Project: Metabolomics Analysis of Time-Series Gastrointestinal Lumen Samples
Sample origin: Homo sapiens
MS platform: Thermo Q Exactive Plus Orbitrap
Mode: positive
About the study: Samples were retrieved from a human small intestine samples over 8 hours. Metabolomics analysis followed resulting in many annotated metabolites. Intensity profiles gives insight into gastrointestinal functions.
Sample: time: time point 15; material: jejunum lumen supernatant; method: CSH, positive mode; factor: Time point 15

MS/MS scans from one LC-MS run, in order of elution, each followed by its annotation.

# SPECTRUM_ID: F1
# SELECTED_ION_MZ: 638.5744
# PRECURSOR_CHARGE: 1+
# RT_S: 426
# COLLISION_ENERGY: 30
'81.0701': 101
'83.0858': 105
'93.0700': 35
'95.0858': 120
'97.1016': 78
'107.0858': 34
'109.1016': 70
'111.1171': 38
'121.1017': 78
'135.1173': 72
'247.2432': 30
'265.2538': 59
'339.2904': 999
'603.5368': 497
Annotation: Fragments are those of a diacylglycerol. Mass fits DG 18:1_18:1, C39H72O5, as [M+NH4]+.
Peak formulas, by exact mass: 81.0701 = C6H9+ | 83.0858 = C6H11+ | 95.0858 = C7H11+ | 97.1016 = C7H13+ | 109.1016 = C8H13+ | 121.1017 = C9H13+ | 135.1173 = C10H15+ | 265.2538 = C18H33O+ | 339.2904 = C21H39O3+ | 603.5368 = C39H71O4+

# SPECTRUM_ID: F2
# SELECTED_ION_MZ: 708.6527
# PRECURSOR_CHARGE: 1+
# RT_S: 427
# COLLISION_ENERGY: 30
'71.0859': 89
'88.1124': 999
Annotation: Formula only (level 4): ion C44H86NO5+; adduct uncertain.
Peak formulas, by exact mass: 71.0859 = C5H11+

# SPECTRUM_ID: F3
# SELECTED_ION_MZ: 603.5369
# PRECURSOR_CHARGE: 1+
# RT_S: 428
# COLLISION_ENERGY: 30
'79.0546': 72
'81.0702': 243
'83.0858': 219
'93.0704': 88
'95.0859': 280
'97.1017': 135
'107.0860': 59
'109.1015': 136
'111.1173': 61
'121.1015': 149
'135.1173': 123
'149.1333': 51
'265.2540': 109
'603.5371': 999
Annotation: Ion formula C39H71O4+; adduct and structure open. (p = 1.00) Possibly an in-source product of F1.
Peak formulas, by exact mass: 79.0546 = C6H7+ | 81.0702 = C6H9+ | 83.0858 = C6H11+ | 93.0704 = C7H9+ | 95.0859 = C7H11+ | 97.1017 = C7H13+ | 107.0860 = C8H11+ | 109.1015 = C8H13+ | 111.1173 = C8H15+ | 121.1015 = C9H13+ | 135.1173 = C10H15+ | 149.1333 = C11H17+ | 265.2540 = C18H33O+ | 603.5371 = C39H71O4+ (precursor)
